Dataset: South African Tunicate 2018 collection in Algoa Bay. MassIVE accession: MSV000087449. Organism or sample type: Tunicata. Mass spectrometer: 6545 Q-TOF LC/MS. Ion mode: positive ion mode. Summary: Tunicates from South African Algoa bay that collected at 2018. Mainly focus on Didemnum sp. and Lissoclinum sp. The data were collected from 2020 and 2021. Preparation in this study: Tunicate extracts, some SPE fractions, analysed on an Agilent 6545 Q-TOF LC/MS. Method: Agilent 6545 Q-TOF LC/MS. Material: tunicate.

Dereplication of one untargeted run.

{"spectrum": 1, "prec_mz": 498.4535, "precursor_charge": "1+", "rt_s": 391, "peak_list": [[498.453, 1.00, "C30H60NO4+ (precursor)"], [484.832, 0.03], [480.440, 0.31, "C30H58NO3+ (loss of H2O)"], [475.882, 0.03], [462.430, 0.37, "C30H56NO2+ (loss of 2 H2O)"], [453.382, 0.03], [444.419, 0.34, "C30H54NO+ (loss of 3 H2O)"], [416.423, 0.07, "C29H54N+ (loss of CH6O4)"], [410.341, 0.14], [140.143, 0.04, "C9H18N+"], [135.117, 0.04, "C10H15+"], [121.101, 0.06, "C9H13+"], [109.101, 0.09, "C8H13+"], [97.101, 0.07, "C7H13+"], [95.085, 0.15, "C7H11+"], [93.070, 0.03, "C7H9+"], [83.086, 0.05, "C6H11+"], [81.070, 0.15, "C6H9+"]]}
Result: Ion formula probably C30H60NO4+.

{"spectrum": 2, "prec_mz": 383.2947, "precursor_charge": "1+", "rt_s": 392, "peak_list": [[383.294, 0.49, "C26H39O2+ (precursor)"], [366.314, 0.15], [365.283, 0.42, "C26H37O+ (loss of H2O)"], [269.190, 0.05, "C19H25O+ (loss of C7H14O)"], [267.173, 0.05, "C19H23O+ (loss of C7H16O)"], [215.143, 0.12, "C15H19O+ (loss of C11H20O)"], [213.127, 0.07, "C15H17O+ (loss of C11H22O)"], [191.106, 1.00, "C12H15O2+ (loss of C14H24)"], [175.111, 0.28, "C12H15O+"], [173.096, 0.69, "C12H13O+"], [149.132, 0.04], [145.101, 0.04, "C11H13+"], [123.117, 0.03], [121.101, 0.04, "C9H13+"], [109.101, 0.05, "C8H13+"], [97.101, 0.26, "C7H13+"], [95.085, 0.06, "C7H11+"], [81.070, 0.04]]}
Result: C26H39O2+; most likely C26H38O2 as [M+H]+. No structure assigned. Likely class: Steroids and steroid derivatives.
Ranked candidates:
CC(C)C=CC(C)C1CCC2C3=C(CCC21C)C1(C)CCC(O)CC1=CC3=O as [M+H]+ (in silico): 0.11
CC(C)CC=CCC1CCC2C1(C)CCC1C23C=CC2(CC(O)CCC12C)OO3 as [M+H-H2O]+: 0.04
something else: 0.85

{"spectrum": 3, "prec_mz": 423.3264, "precursor_charge": "1+", "rt_s": 393, "peak_list": [[423.331, 0.39], [405.315, 0.55, "C29H41O+ (loss of H2O)"], [307.205, 0.20, "C22H27O+ (loss of C7H16O)"], [295.205, 0.14, "C21H27O+ (loss of C8H16O)"], [267.173, 0.23, "C19H23O+ (loss of C10H20O)"], [225.127, 0.13, "C16H17O+ (loss of C13H26O)"], [213.127, 0.19, "C15H17O+"], [191.106, 0.96, "C12H15O2+"], [187.112, 0.12, "C13H15O+"], [175.111, 0.16, "C12H15O+"], [173.096, 1.00, "C12H13O+"], [137.132, 0.15, "C10H17+"], [121.101, 0.15, "C9H13+"], [109.101, 0.15, "C8H13+"], [107.085, 0.12, "C8H11+"], [95.085, 0.18, "C7H11+"], [83.085, 0.11, "C6H11+"], [81.070, 0.14, "C6H9+"]]}
Result: Ion formula C29H43O2+; adduct and structure open.

{"spectrum": 4, "prec_mz": 370.3677, "precursor_charge": "1+", "rt_s": 394, "peak_list": [[370.368, 1.00, "C23H48NO2+ (precursor)"], [352.357, 0.06, "C23H46NO+ (loss of H2O)"], [311.295, 0.03, "C20H39O2+ (loss of C3H9N)"], [311.076, 0.02], [268.300, 0.04, "C18H38N+ (loss of C5H10O2)"], [192.946, 0.02], [114.092, 0.02, "C6H12NO+"], [111.117, 0.05, "C8H15+"], [97.101, 0.12, "C7H13+"], [92.070, 0.06, "C3H10NO2+"], [85.101, 0.03, "C6H13+"], [83.086, 0.14, "C6H11+"]]}
Result: C23H48NO2+; most likely C23H47NO2 as [M+H]+. No structure assigned.

{"spectrum": 5, "prec_mz": 407.2947, "precursor_charge": "1+", "rt_s": 394, "peak_list": [[407.294, 1.00, "C28H39O2+ (precursor)"], [389.283, 0.21, "C28H37O+ (loss of H2O)"], [281.153, 0.11, "C19H21O2+ (loss of C9H18)"], [263.144, 0.16, "C19H19O+ (loss of C9H20O)"], [255.138, 0.10, "C17H19O2+ (loss of C11H20)"], [243.138, 0.30, "C16H19O2+ (loss of C12H20)"], [237.127, 0.10, "C17H17O+ (loss of C11H22O)"], [227.142, 0.26, "C16H19O+ (loss of C12H20O)"], [225.127, 0.59, "C16H17O+ (loss of C12H22O)"], [191.106, 0.26, "C12H15O2+"], [173.095, 0.12, "C12H13O+"], [163.148, 0.30, "C12H19+"], [109.101, 0.16, "C8H13+"], [107.085, 0.14, "C8H11+"], [97.101, 0.12, "C7H13+"], [95.085, 0.20, "C7H11+"], [83.086, 0.28, "C6H11+"], [81.070, 0.22, "C6H9+"]]}
Result: Precursor ion composition C28H39O2+; no structure assigned.

{"spectrum": 6, "prec_mz": 411.3730, "precursor_charge": "1+", "rt_s": 395, "peak_list": [[411.374, 0.03, "C28H47N2+ (precursor)"], [394.346, 1.00, "C28H44N+ (loss of NH3)"], [382.346, 0.25, "C27H44N+ (loss of CH3N)"], [184.112, 0.05, "C13H14N+"], [170.096, 0.08, "C12H12N+"], [169.088, 0.02], [158.096, 0.04], [156.081, 0.03], [144.081, 0.25, "C10H10N+"], [130.065, 0.04, "C9H8N+"]]}
Result: C28H47N2+; most likely C28H46N2 as [M+H]+. No structure assigned.
Ranked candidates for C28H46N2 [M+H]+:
1-heptadecyl-2,3,4,9-tetrahydro-1H-pyrido[3,4-b]indole, CCCCCCCCCCCCCCCCCC1NCCc2c1[nH]c1ccccc21: 0.45
CCCCCCCCCCCCCCCCC1(C)NCCc2c1[nH]c1ccccc21 (in silico): 0.03
something else: 0.52

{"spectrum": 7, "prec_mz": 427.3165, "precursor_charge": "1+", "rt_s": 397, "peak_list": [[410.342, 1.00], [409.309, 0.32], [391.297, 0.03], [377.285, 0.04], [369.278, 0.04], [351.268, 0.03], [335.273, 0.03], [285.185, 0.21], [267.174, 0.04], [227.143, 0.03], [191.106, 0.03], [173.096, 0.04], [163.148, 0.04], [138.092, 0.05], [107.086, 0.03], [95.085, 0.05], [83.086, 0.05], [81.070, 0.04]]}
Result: Unassigned.

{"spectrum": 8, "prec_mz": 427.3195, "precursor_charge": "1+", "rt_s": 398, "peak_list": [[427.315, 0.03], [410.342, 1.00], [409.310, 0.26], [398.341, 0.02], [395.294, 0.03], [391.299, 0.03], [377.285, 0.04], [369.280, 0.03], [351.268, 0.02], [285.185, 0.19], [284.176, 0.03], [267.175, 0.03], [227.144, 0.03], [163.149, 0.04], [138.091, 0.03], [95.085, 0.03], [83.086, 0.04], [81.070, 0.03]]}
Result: Unassigned.

{"spectrum": 9, "prec_mz": 399.3253, "precursor_charge": "1+", "rt_s": 402, "peak_list": [[399.327, 1.00, "C27H43O2+ (precursor)"], [381.315, 0.98, "C27H41O+ (loss of H2O)"], [363.305, 0.56, "C27H39+ (loss of 2 H2O)"], [358.368, 0.26], [353.321, 0.40, "C26H41+ (loss of CH2O2)"], [159.117, 0.27, "C12H15+"], [157.101, 0.31, "C12H13+"], [147.117, 0.34, "C11H15+"], [145.101, 0.43, "C11H13+"], [133.101, 0.27, "C10H13+"], [131.085, 0.32, "C10H11+"], [109.101, 0.27, "C8H13+"], [107.085, 0.26, "C8H11+"], [105.070, 0.33, "C8H9+"], [97.101, 0.24, "C7H13+"], [95.086, 0.55, "C7H11+"], [83.086, 0.26, "C6H11+"], [81.070, 0.27, "C6H9+"]]}
Result: Ion formula C27H43O2+; adduct and structure open. Likely class: Steroids and steroid derivatives.

{"spectrum": 10, "prec_mz": 447.3100, "precursor_charge": "1+", "rt_s": 402, "peak_list": [[321.242, 0.07, "C20H33O3+ (loss of C7H10O2)"], [303.232, 1.00, "C20H31O2+ (loss of C7H12O3)"], [285.221, 0.04], [257.226, 0.07, "C19H29+ (loss of C8H14O5)"], [207.210, 0.10, "C15H27+"], [191.106, 0.08, "C12H15O2+"], [173.096, 0.03], [151.148, 0.03], [145.101, 0.05, "C11H13+"], [137.132, 0.04, "C10H17+"], [131.085, 0.04, "C10H11+"], [127.075, 0.06, "C7H11O2+"], [123.117, 0.06, "C9H15+"], [109.101, 0.09, "C8H13+"], [95.085, 0.74, "C7H11+"], [93.070, 0.03], [83.086, 0.03], [81.070, 0.07, "C6H9+"]]}
Result: Ion formula C27H43O5+; adduct and structure open.
Ranked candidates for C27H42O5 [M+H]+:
CC(C)CCCC(C)C1CCC2C(=CC(=O)OC3(C)CCC(O)CC3=O)C(=O)CCC21C: 0.19
something else: 0.81

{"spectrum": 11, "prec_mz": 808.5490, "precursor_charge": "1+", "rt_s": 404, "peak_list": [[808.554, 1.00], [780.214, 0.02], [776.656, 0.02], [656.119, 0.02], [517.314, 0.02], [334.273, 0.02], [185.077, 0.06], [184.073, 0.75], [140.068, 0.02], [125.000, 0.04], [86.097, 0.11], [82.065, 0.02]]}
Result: Unknown.

{"spectrum": 12, "prec_mz": 315.2315, "precursor_charge": "1+", "rt_s": 405, "peak_list": [[315.232, 1.00, "C21H31O2+ (precursor)"], [245.154, 0.03, "C16H21O2+ (loss of C5H10)"], [199.148, 0.04, "C15H19+ (loss of C6H12O2)"], [191.107, 0.05, "C12H15O2+ (loss of C9H16)"], [173.096, 0.03, "C12H13O+ (loss of C9H18O)"], [149.132, 0.18, "C11H17+ (loss of C10H14O2)"], [147.117, 0.05, "C11H15+ (loss of C10H16O2)"], [145.101, 0.05, "C11H13+ (loss of C10H18O2)"], [135.117, 0.03, "C10H15+ (loss of C11H16O2)"], [131.085, 0.03, "C10H11+ (loss of C11H20O2)"], [121.101, 0.08, "C9H13+ (loss of C12H18O2)"], [119.085, 0.03, "C9H11+ (loss of C12H20O2)"], [107.085, 0.11, "C8H11+"], [105.070, 0.04, "C8H9+"], [95.085, 0.07, "C7H11+"], [93.070, 0.10, "C7H9+"], [83.086, 0.09, "C6H11+"], [81.070, 0.05, "C6H9+"]]}
Result: Ion formula C21H31O2+; adduct and structure open.

{"spectrum": 13, "prec_mz": 321.2421, "precursor_charge": "1+", "rt_s": 406, "peak_list": [[303.232, 0.46, "C20H31O2+ (loss of H2O)"], [285.221, 0.04], [257.226, 0.07, "C19H29+ (loss of CH2O2 + H2O)"], [207.211, 0.12, "C15H27+ (loss of C5H6O3)"], [191.106, 0.09, "C12H15O2+ (loss of C8H18O)"], [177.091, 0.03], [173.096, 0.03], [151.148, 0.04], [145.101, 0.06, "C11H13+ (loss of C9H20O3)"], [137.132, 0.05, "C10H17+ (loss of C10H16O3)"], [131.085, 0.06, "C10H11+ (loss of C10H22O3)"], [123.117, 0.08, "C9H15+ (loss of C11H18O3)"], [111.117, 0.03], [109.101, 0.12, "C8H13+"], [95.085, 1.00, "C7H11+"], [93.070, 0.03], [83.086, 0.03], [81.070, 0.06, "C6H9+"]]}
Result: C20H33O3+; most likely C20H32O3 as [M+H]+. No structure assigned.

{"spectrum": 14, "prec_mz": 333.2422, "precursor_charge": "1+", "rt_s": 409, "peak_list": [[315.231, 0.73, "C21H31O2+ (loss of H2O)"], [245.153, 0.19, "C16H21O2+ (loss of C5H12O)"], [227.143, 0.10], [219.210, 0.19, "C16H27+ (loss of C5H6O3)"], [191.106, 0.33, "C12H15O2+ (loss of C9H18O)"], [173.096, 0.11, "C12H13O+ (loss of C9H20O2)"], [163.148, 0.14, "C12H19+ (loss of C9H14O3)"], [149.132, 1.00, "C11H17+ (loss of C10H16O3)"], [147.117, 0.10, "C11H15+ (loss of C10H18O3)"], [145.102, 0.12, "C11H13+ (loss of C10H20O3)"], [135.117, 0.12, "C10H15+ (loss of C11H18O3)"], [125.132, 0.14, "C9H17+"], [121.101, 0.19, "C9H13+"], [107.085, 0.27, "C8H11+"], [95.086, 0.19, "C7H11+"], [93.070, 0.25, "C7H9+"], [83.086, 0.26, "C6H11+"], [81.070, 0.09, "C6H9+"]]}
Result: Ion formula C21H33O3+; adduct and structure open.
Ranked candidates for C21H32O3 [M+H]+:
Demethylincisterol A3, CC(C)C(C)C=CC(C)C1CCC2C3=CC(=O)OC3(O)CCC21C: 0.32
Fusariumin C, CCC(C)C(C)C=CC(C)C1CCC2=C(C(=O)O)C(=O)CCC21C: 0.05
something else: 0.63

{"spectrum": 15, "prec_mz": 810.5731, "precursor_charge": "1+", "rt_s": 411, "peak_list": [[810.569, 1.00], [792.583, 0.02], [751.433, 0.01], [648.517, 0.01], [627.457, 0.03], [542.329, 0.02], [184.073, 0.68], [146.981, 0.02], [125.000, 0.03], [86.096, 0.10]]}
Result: Not annotated.

{"spectrum": 16, "prec_mz": 329.2468, "precursor_charge": "1+", "rt_s": 412, "peak_list": [[329.247, 1.00, "C22H33O2+ (precursor)"], [231.138, 0.05, "C15H19O2+ (loss of C7H14)"], [163.148, 0.06, "C12H19+ (loss of C10H14O2)"], [159.117, 0.05, "C12H15+ (loss of C10H18O2)"], [149.132, 0.10, "C11H17+ (loss of C11H16O2)"], [147.044, 0.05, "C9H7O2+ (loss of C13H26)"], [145.101, 0.05, "C11H13+ (loss of C11H20O2)"], [135.117, 0.08, "C10H15+ (loss of C12H18O2)"], [131.085, 0.05, "C10H11+ (loss of C12H22O2)"], [123.117, 0.07, "C9H15+"], [121.101, 0.10, "C9H13+"], [109.101, 0.13, "C8H13+"], [107.085, 0.13, "C8H11+"], [97.101, 0.09, "C7H13+"], [95.085, 0.21, "C7H11+"], [93.070, 0.07, "C7H9+"], [83.086, 0.08, "C6H11+"], [81.070, 0.10, "C6H9+"]]}
Result: Ion formula C22H33O2+; adduct and structure open.

{"spectrum": 17, "prec_mz": 583.5037, "precursor_charge": "1+", "rt_s": 423, "peak_list": [[565.493, 1.00, "C34H65N2O4+ (loss of H2O)"], [547.481, 0.29, "C34H63N2O3+ (loss of 2 H2O)"], [529.476, 0.07], [508.475, 0.04], [490.460, 0.11, "C32H60NO2+ (loss of C2H7NO3)"], [472.450, 0.08, "C32H58NO+ (loss of C2H9NO4)"], [464.241, 0.03], [246.877, 0.02], [146.817, 0.04], [109.101, 0.03], [97.101, 0.04], [95.085, 0.11, "C7H11+"], [93.069, 0.03], [83.085, 0.05, "C6H11+"], [81.070, 0.06, "C6H9+"], [75.056, 0.13, "C2H7N2O+"]]}
Result: Ion formula probably C34H67N2O5+.

{"spectrum": 18, "prec_mz": 411.3257, "precursor_charge": "1+", "rt_s": 428, "peak_list": [[411.326, 0.44, "C28H43O2+ (precursor)"], [393.315, 0.43, "C28H41O+ (loss of H2O)"], [241.159, 0.06, "C17H21O+ (loss of C11H22O)"], [229.159, 0.04], [227.143, 0.07, "C16H19O+ (loss of C12H24O)"], [215.143, 0.07, "C15H19O+ (loss of C13H24O)"], [213.127, 0.09, "C15H17O+ (loss of C13H26O)"], [201.127, 0.08, "C14H17O+"], [191.107, 1.00, "C12H15O2+"], [187.111, 0.05, "C13H15O+"], [175.112, 0.24, "C12H15O+"], [173.096, 0.74, "C12H13O+"], [145.101, 0.05, "C11H13+"], [123.117, 0.07, "C9H15+"], [109.101, 0.06, "C8H13+"], [95.085, 0.08, "C7H11+"], [83.086, 0.05, "C6H11+"], [81.070, 0.05, "C6H9+"]]}
Result: Ion formula C28H43O2+; adduct and structure open.

{"spectrum": 19, "prec_mz": 473.3258, "precursor_charge": "1+", "rt_s": 438, "peak_list": [[347.258, 0.07, "C22H35O3+ (loss of C7H10O2)"], [329.247, 1.00, "C22H33O2+ (loss of C7H12O3)"], [245.153, 0.13, "C16H21O2+"], [233.227, 0.09, "C17H29+"], [191.107, 0.18, "C12H15O2+"], [163.148, 0.06, "C12H19+"], [149.132, 0.37, "C11H17+"], [147.117, 0.08, "C11H15+"], [145.101, 0.05, "C11H13+"], [135.117, 0.06, "C10H15+"], [127.075, 0.07, "C7H11O2+"], [121.101, 0.09, "C9H13+"], [107.086, 0.11, "C8H11+"], [97.101, 0.07, "C7H13+"], [95.085, 0.10, "C7H11+"], [93.070, 0.10, "C7H9+"], [83.086, 0.40, "C6H11+"], [81.070, 0.13, "C6H9+"]]}
Result: Ion formula C29H45O5+; adduct and structure open.

{"spectrum": 20, "prec_mz": 409.3092, "precursor_charge": "1+", "rt_s": 441, "peak_list": [[409.310, 0.27, "C28H41O2+ (precursor)"], [392.330, 0.20], [391.299, 0.24, "C28H39O+ (loss of H2O)"], [321.222, 0.06, "C23H29O+ (loss of C5H12O)"], [285.185, 0.10, "C19H25O2+ (loss of C9H16)"], [267.174, 1.00, "C19H23O+ (loss of C9H18O)"], [265.159, 0.09, "C19H21O+ (loss of C9H20O)"], [213.127, 0.06, "C15H17O+ (loss of C13H24O)"], [211.112, 0.06, "C15H15O+ (loss of C13H26O)"], [199.111, 0.08, "C14H15O+"], [191.107, 0.29, "C12H15O2+"], [187.112, 0.05, "C13H15O+"], [173.096, 0.41, "C12H13O+"], [135.117, 0.06, "C10H15+"], [109.101, 0.05, "C8H13+"], [95.085, 0.09, "C7H11+"], [83.086, 0.09, "C6H11+"], [81.070, 0.07, "C6H9+"]]}
Result: Ion formula C28H41O2+; adduct and structure open.

{"spectrum": 21, "prec_mz": 423.3262, "precursor_charge": "1+", "rt_s": 443, "peak_list": [[423.326, 1.00, "C29H43O2+ (precursor)"], [406.346, 0.23], [405.314, 0.32, "C29H41O+ (loss of H2O)"], [283.169, 0.20, "C19H23O2+ (loss of C10H20)"], [269.154, 0.09, "C18H21O2+ (loss of C11H22)"], [265.158, 0.23, "C19H21O+ (loss of C10H22O)"], [255.137, 0.13, "C17H19O2+ (loss of C12H24)"], [251.142, 0.15, "C18H19O+ (loss of C11H24O)"], [247.148, 0.10], [243.138, 0.09, "C16H19O2+ (loss of C13H24)"], [241.123, 0.28, "C16H17O2+ (loss of C13H26)"], [237.127, 0.23, "C17H17O+ (loss of C12H26O)"], [225.127, 0.14, "C16H17O+ (loss of C13H26O)"], [223.112, 0.34, "C16H15O+"], [209.132, 0.24, "C16H17+"], [195.119, 0.08], [173.096, 0.08, "C12H13O+"], [81.070, 0.08, "C6H9+"]]}
Result: Ion formula probably C29H43O2+.

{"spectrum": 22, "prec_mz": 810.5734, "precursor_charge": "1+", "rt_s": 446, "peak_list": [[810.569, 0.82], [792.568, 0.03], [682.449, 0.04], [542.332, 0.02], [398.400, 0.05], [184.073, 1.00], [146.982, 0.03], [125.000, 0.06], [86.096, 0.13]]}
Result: Unassigned.

{"spectrum": 23, "prec_mz": 554.4641, "precursor_charge": "1+", "rt_s": 446, "peak_list": [[537.434, 0.11, "C29H61O8+ (loss of NH3)"], [513.396, 0.19], [374.355, 0.06], [355.074, 0.06], [327.201, 0.10, "C14H31O8+"], [299.294, 0.07, "C19H39O2+"], [246.036, 0.04], [177.112, 0.22], [160.076, 0.04, "C10H10NO+"], [133.086, 0.48], [104.107, 0.07], [99.117, 0.04, "C7H15+"], [97.101, 0.08, "C7H13+"], [89.060, 1.00], [87.044, 0.05, "C4H7O2+"], [85.101, 0.15, "C6H13+"], [83.085, 0.05, "C6H11+"]]}
Result: C29H64NO8+; most likely C29H60O8 as [M+NH4]+. No structure assigned.
Ranked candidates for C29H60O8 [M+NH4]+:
CCCCCCCCCCCCCCCOCCOCCOCCOCCOCCOCCOCCO: 0.48
something else: 0.52

{"spectrum": 24, "prec_mz": 475.3418, "precursor_charge": "1+", "rt_s": 451, "peak_list": [[349.274, 0.05, "C22H37O3+ (loss of C7H10O2)"], [331.263, 1.00, "C22H35O2+ (loss of C7H12O3)"], [285.257, 0.03], [235.242, 0.09, "C17H31+"], [191.107, 0.11, "C12H15O2+"], [187.148, 0.03], [173.096, 0.04, "C12H13O+"], [145.101, 0.06, "C11H13+"], [137.132, 0.05, "C10H17+"], [131.086, 0.05, "C10H11+"], [127.075, 0.05, "C7H11O2+"], [123.117, 0.10, "C9H15+"], [111.117, 0.05, "C8H15+"], [109.101, 0.11, "C8H13+"], [97.101, 0.05, "C7H13+"], [95.086, 0.57, "C7H11+"], [83.086, 0.05, "C6H11+"], [81.070, 0.08, "C6H9+"]]}
Result: Ion formula C29H47O5+; adduct and structure open.

{"spectrum": 25, "prec_mz": 526.4830, "precursor_charge": "1+", "rt_s": 452, "peak_list": [[526.483, 1.00, "C32H64NO4+ (precursor)"], [508.472, 0.31, "C32H62NO3+ (loss of H2O)"], [490.461, 0.37, "C32H60NO2+ (loss of 2 H2O)"], [472.451, 0.28, "C32H58NO+ (loss of 3 H2O)"], [460.451, 0.04, "C31H58NO+ (loss of CH6O3)"], [455.423, 0.02, "C32H55O+ (loss of H9NO3)"], [444.456, 0.06, "C31H58N+ (loss of CH6O4)"], [123.117, 0.02, "C9H15+"], [121.101, 0.03, "C9H13+"], [111.117, 0.02, "C8H15+"], [109.101, 0.08, "C8H13+"], [107.086, 0.02, "C8H11+"], [105.070, 0.02, "C8H9+"], [97.101, 0.06, "C7H13+"], [95.086, 0.13, "C7H11+"], [93.070, 0.02, "C7H9+"], [83.086, 0.05, "C6H11+"], [81.070, 0.11, "C6H9+"]]}
Result: Ion formula C32H64NO4+; adduct and structure open.

{"spectrum": 26, "prec_mz": 752.5557, "precursor_charge": "1+", "rt_s": 453, "peak_list": [[693.445, 0.05], [569.454, 0.07], [184.073, 1.00, "C5H15NO4P+"], [146.982, 0.13], [125.000, 0.06, "C2H6O4P+"], [95.085, 0.02], [86.096, 0.18, "C5H12N+"]]}
Result: C43H79NO7P+; most likely C43H78NO7P as [M+H]+. No structure assigned.

{"spectrum": 27, "prec_mz": 349.2743, "precursor_charge": "1+", "rt_s": 454, "peak_list": [[331.263, 0.48, "C22H35O2+ (loss of H2O)"], [235.242, 0.12, "C17H31+ (loss of C5H6O3)"], [233.154, 0.04, "C15H21O2+ (loss of C7H16O)"], [215.143, 0.04], [191.106, 0.12, "C12H15O2+ (loss of C10H22O)"], [187.148, 0.04, "C14H19+ (loss of C8H18O3)"], [151.148, 0.05, "C11H19+ (loss of C11H18O3)"], [145.101, 0.09, "C11H13+"], [137.132, 0.07, "C10H17+"], [131.086, 0.05, "C10H11+"], [123.117, 0.16, "C9H15+"], [111.117, 0.07, "C8H15+"], [109.101, 0.15, "C8H13+"], [107.085, 0.04, "C8H11+"], [97.101, 0.08, "C7H13+"], [95.086, 1.00, "C7H11+"], [83.086, 0.10, "C6H11+"], [81.070, 0.06, "C6H9+"]]}
Result: Ion formula C22H37O3+; adduct and structure open.

{"spectrum": 28, "prec_mz": 492.3678, "precursor_charge": "1+", "rt_s": 455, "peak_list": [[451.326, 0.09], [349.273, 0.29, "C22H37O3+ (loss of C7H13NO2)"], [331.263, 1.00, "C22H35O2+ (loss of C7H15NO3)"], [235.242, 0.10, "C17H31+"], [215.143, 0.03], [205.122, 0.03], [191.107, 0.09, "C12H15O2+"], [177.091, 0.03], [145.101, 0.04, "C11H13+"], [137.132, 0.02], [131.086, 0.03], [123.116, 0.07, "C9H15+"], [111.117, 0.05, "C8H15+"], [109.101, 0.07, "C8H13+"], [97.101, 0.04, "C7H13+"], [95.085, 0.38, "C7H11+"], [83.086, 0.03], [81.070, 0.05, "C6H9+"]]}
Result: C29H50NO5+; most likely C29H46O5 as [M+NH4]+. No structure assigned.

{"spectrum": 29, "prec_mz": 399.3257, "precursor_charge": "1+", "rt_s": 456, "peak_list": [[399.325, 0.46, "C27H43O2+ (precursor)"], [381.315, 0.54, "C27H41O+ (loss of H2O)"], [255.174, 0.03], [241.159, 0.07, "C17H21O+ (loss of C10H22O)"], [229.158, 0.05, "C16H21O+ (loss of C11H22O)"], [227.143, 0.08, "C16H19O+ (loss of C11H24O)"], [215.143, 0.08, "C15H19O+ (loss of C12H24O)"], [213.127, 0.07, "C15H17O+ (loss of C12H26O)"], [201.127, 0.07, "C14H17O+ (loss of C13H26O)"], [191.106, 1.00, "C12H15O2+"], [187.112, 0.05, "C13H15O+"], [175.112, 0.31, "C12H15O+"], [173.096, 0.62, "C12H13O+"], [145.101, 0.03], [109.101, 0.03], [97.101, 0.03], [95.085, 0.05, "C7H11+"], [83.086, 0.04]]}
Result: C27H43O2+; most likely C27H42O2 as [M+H]+. No structure assigned.
Ranked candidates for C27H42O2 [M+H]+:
CC(C)CCCC(C)C1CCC2C3=C(CCC21C)C1(C)CCC(O)CC1=CC3=O: 0.44
CC1=C(C=CC2=CCCC3(C)C2CCC3C(C)CCCC(C)C)CC(O)CC1=O: 0.06
something else: 0.50
